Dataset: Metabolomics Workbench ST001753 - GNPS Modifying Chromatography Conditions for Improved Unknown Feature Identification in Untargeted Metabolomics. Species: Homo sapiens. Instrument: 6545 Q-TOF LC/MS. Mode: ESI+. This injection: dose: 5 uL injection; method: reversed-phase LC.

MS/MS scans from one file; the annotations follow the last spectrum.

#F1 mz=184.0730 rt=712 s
dominant, above 30% of base peak: m/z 86.0968 [C5H12N+ (loss of H3PO4)] 125.0006 [C2H6O4P+ (loss of C3H9N)]
intermediate, 5-30%: m/z 45.0336 [C2H5O+ (loss of C3H10NO3P)] 55.0546 [C4H7+ (loss of CH8NO4P)] 60.0810 [C3H10N+ (loss of C2H5O4P)] 71.0735 80.0594 94.9782 98.9808 99.9695 110.1034 126.9698 138.1266 184.0755
minor, below 5%: m/z 97.9394 98.9471
#F2 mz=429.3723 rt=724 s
dominant, above 30% of base peak: m/z 111.1159 [C8H15+] 165.0897 [C10H13O2+]
intermediate, 5-30%: m/z 43.0533 [C3H7+] 46.0664 57.0706 [C4H9+] 64.9775 67.0532 [C5H7+] 71.0831 73.0454 83.0214 95.0853 [C7H11+] 97.1006 [C7H13+] 109.1013 [C8H13+] 114.0987 126.1009 133.0831 137.0942 138.1358 142.1270 147.0627 147.1157 [C11H15+] 149.1298 155.1394 156.9520 171.0998 179.1031 179.1425 [C12H19O+] 184.0734 205.1205 [C13H17O2+] 263.2342 338.3456 342.0069 368.8002 369.7949 411.3299 429.3662
#F3 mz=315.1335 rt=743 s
dominant, above 30% of base peak: m/z 241.0966 [C14H13N2O2+ (loss of C3H6O2)] 254.1052 [C15H14N2O2+•] 255.1111 [C15H15N2O2+ (loss of C2H4O2)] 283.1066 [C16H15N2O3+ (loss of CH4O)] 299.1018 [C16H15N2O4+ (loss of CH4)] 300.1089 [C16H16N2O4+•] 315.1340 [precursor]
intermediate, 5-30%: m/z 55.0178 [C3H3O+] 109.0983 119.0835 164.8714 165.8741 174.0917 [C11H12NO+ (loss of C6H7NO3)] 198.0874 [C10H14O4+•] 206.0583 [C14H8NO+ (loss of C3H11NO3)] 212.0936 223.0874 [C14H11N2O+ (loss of C3H8O3)] 225.0619 225.1003 [C14H13N2O+ (loss of C3H6O3)] 226.0691 227.0761 227.1135 229.0905 235.1334 237.1049 238.0809 239.0797 [C14H11N2O2+ (loss of C3H8O2)] 240.0897 [C14H12N2O2+•] 242.1042 256.1174 265.0985 [C16H13N2O2+ (loss of CH6O2)] 268.0827 [C15H12N2O3+•] 269.1202 285.0838
minor, below 5%: m/z 163.0414 171.0936
#F4 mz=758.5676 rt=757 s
dominant, above 30% of base peak: m/z 184.0726 [C5H15NO4P+] 740.5598 [C42H79NO7P+ (loss of H2O)] 758.5691 [precursor]
intermediate, 5-30%: m/z 185.0763 503.1055 518.4901 [C34H64NO2+] 554.1528 571.4321 [C29H64O8P+ (loss of C13H17N)] 636.4323 695.5105 696.5142 697.5096 741.5620
minor, below 5%: m/z 259.0408 312.9019 425.1676 480.3432 544.7355 588.3177 638.3967 641.7561 663.6401 665.0007 672.4462 695.4006 713.2665 741.3539
#F5 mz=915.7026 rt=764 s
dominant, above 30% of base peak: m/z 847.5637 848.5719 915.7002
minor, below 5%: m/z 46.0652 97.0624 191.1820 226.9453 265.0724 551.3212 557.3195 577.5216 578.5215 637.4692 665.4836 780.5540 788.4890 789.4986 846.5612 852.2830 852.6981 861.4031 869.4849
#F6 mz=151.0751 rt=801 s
dominant, above 30% of base peak: m/z 43.0189 [C2H3O+ (loss of C7H8O)] 55.0545 [C4H7+ (loss of C5H4O2)] 66.9472 67.0544 [C5H7+ (loss of C4H4O2)] 69.0691 [C5H9+ (loss of C4H2O2)] 72.9581 81.0314
intermediate, 5-30%: m/z 68.9329 90.9375 109.0739 121.0633 123.0782
minor, below 5%: m/z 55.0827 62.9285 94.8987 103.0513 109.0964
#F7 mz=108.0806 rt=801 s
dominant, above 30% of base peak: m/z 108.0805 [precursor]
intermediate, 5-30%: m/z 42.0337 [C2H4N+ (loss of C5H6)] 65.0382 [C5H5+ (loss of C2H5N)] 67.0536 [C5H7+ (loss of C2H3N)] 79.0530 [C6H7+ (loss of CH3N)]
minor, below 5%: m/z 62.9998 66.0450 80.0484 [C5H6N+ (loss of C2H4)] 81.0670 92.0478
#F8 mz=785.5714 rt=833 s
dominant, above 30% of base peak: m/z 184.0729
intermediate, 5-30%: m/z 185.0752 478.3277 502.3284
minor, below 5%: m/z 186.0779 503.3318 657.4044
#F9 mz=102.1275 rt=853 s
dominant, above 30% of base peak: m/z 57.9343 58.0654 [C3H8N+ (loss of C3H8)] 102.1264 [precursor]
intermediate, 5-30%: m/z 45.0330 46.0286 46.0653 [C2H8N+ (loss of C4H8)] 56.0476 57.0698 [C4H9+ (loss of C2H7N)] 57.9414 73.9279 74.0964 [C4H12N+ (loss of C2H4)] 84.9362
minor, below 5%: m/z 41.0379 [C3H5+ (loss of C3H11N)] 69.9411
#F10 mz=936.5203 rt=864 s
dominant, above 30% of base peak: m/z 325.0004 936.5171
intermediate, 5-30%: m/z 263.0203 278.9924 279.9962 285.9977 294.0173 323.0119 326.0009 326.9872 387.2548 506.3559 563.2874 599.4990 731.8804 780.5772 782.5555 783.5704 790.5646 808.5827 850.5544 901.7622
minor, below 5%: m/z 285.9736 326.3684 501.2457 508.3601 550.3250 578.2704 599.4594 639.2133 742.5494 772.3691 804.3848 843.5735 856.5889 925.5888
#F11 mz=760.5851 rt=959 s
dominant, above 30% of base peak: m/z 184.0726 [C5H15NO4P+] 760.5828 [precursor]
intermediate, 5-30%: m/z 73.0471 140.0687 185.0744 221.0841 281.0515 282.0529 283.0480 355.0635 429.0887 431.0894 504.1064 505.1036
minor, below 5%: m/z 60.0818 71.0725 83.0844 86.0984 203.1822 222.0879 [C8H17NO4P+] 223.0807 226.9492 269.2235 297.0965 341.0134 342.0120 343.0172 355.0224 371.1027 430.0669 430.0883 439.3780 447.1096 506.1099 544.4421 659.7073
#F12 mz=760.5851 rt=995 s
dominant, above 30% of base peak: m/z 184.0719 [C5H15NO4P+] 760.5825 [precursor]
intermediate, 5-30%: m/z 46.0648 [C2H8N+] 86.0944 185.0748 370.3487 [C26H44N+] 499.2697
minor, below 5%: m/z 47.0680 64.9778 304.8838 369.3501 [C27H45+] 420.8835 504.1029 612.7818 706.5298 710.4844 738.4421 741.9013
#F13 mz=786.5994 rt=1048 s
dominant, above 30% of base peak: m/z 184.0725 [C5H15NO4P+] 786.5978 [precursor]
intermediate, 5-30%: m/z 74.0965 [C4H12N+] 124.0847 185.0749
minor, below 5%: m/z 226.9430 298.9121 378.9084 516.9120 522.9301 636.8925 650.7549 719.5701 769.6366
#F14 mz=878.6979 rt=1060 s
dominant, above 30% of base peak: m/z 184.0739 [C5H15NO4P+] 878.6986 [precursor]
intermediate, 5-30%: m/z 125.0007 [C2H6O4P+] 810.6008 839.6882 [C50H96O7P+ (loss of C2HN)] 855.1572
minor, below 5%: m/z 86.0959 104.1045 158.9632 347.2606 377.9800 601.5212 739.0277 756.5527 781.6185 782.5609 782.5858 787.6359 809.3344 810.6636 811.5406 811.6241 837.6909 843.5668 846.6783 [C51H93NO6P+ (loss of CH4O)] 847.1310 850.6560 855.6180 856.1350 871.0900
#F15 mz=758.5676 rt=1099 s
dominant, above 30% of base peak: m/z 184.0714 [C9H12O4+•] 758.5679 [precursor]
intermediate, 5-30%: m/z 185.0700 429.0891 665.4191 725.9964
minor, below 5%: m/z 86.0981 89.0592 184.1219 418.8674 418.9344 486.8283 649.0656 670.8517 670.8810 708.5824
#F16 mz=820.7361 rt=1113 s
dominant, above 30% of base peak: m/z 523.4749 [C33H63O4+] 547.4695 [C35H63O4+] 575.5051 [C37H67O4+]
intermediate, 5-30%: m/z 43.0544 [C3H7+] 263.2346 [C18H31O+] 404.9107 521.4599 524.4751 548.4753 549.4811 576.5038 604.5391 607.4928 [C37H67O6+] 820.7333 [precursor]
minor, below 5%: m/z 90.9761 95.0847 182.0564 211.2024 222.2184 460.7684 488.8730 524.2742 524.3552 525.4778 548.0886 576.4313 603.5269 673.8029 674.6478 774.6625 775.3196 790.5627

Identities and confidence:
F1 (184.0730): The ion is C5H15NO4P+. Likely class: Organic phosphoric acids and derivatives.
F2 (429.3723): The ion is C29H49O2+.
F3 (315.1335): Ion C17H19N2O4+, likely [M+H]+ of C17H18N2O4; structure open.
Structure candidates for C17H18N2O4 [M+H]+, most likely first: 0.29 DMCM, CCc1c(C(=O)OC)ncc2[nH]c3cc(OC)c(OC)cc3c12; 0.03 C=CC1=C(C)C(=Cc2[nH]c(C=O)c(CCC(=O)O)c2C)NC1=O; 0.68 none of these
F4 (758.5676): phosphatidylcholine; PC 34:2; C42H80NO8P; [M+H]+.
F5 (915.7026): Unassigned.
F6 (151.0751): The ion is C9H11O2+.
F7 (108.0806): The ion is C7H10N+. Likely class: Pyridines and derivatives.
F8 (785.5714): Unknown.
F9 (102.1275): Ion C6H16N+, likely [M+H]+ of C6H15N; structure open. Likely class: Organonitrogen compounds.
Structure candidates for C6H15N [M+H]+, most likely first: 0.30 Triethylamine, CCN(CC)CC; 0.17 hexylamine, CCCCCCN; 0.09 N,N-dimethylbutylamine, CCCCN(C)C; 0.44 none of these
F10 (936.5203): No annotation.
F11 (760.5851): Fragments are those of a phosphatidylcholine. Mass fits PC 34:1, C42H82NO8P, as [M+H]+.
F12 (760.5851): [M+H]+ of PC 34:1, C42H82NO8P (rule-based lipid annotation).
F13 (786.5994): Fragments are those of a phosphatidylcholine. Mass fits PC 36:2, C44H84NO8P, as [M+H]+.
F14 (878.6979): Level 3: PC O-44:5 | C52H96NO7P | [M+H]+.
F15 (758.5676): PC 34:2, C42H80NO8P, [M+H]+; phosphatidylcholine by its class-specific fragments.
F16 (820.7361): Level 3: TG 48:2 | C51H94O6 | [M+NH4]+. Sum composition; the individual chains are not resolved.
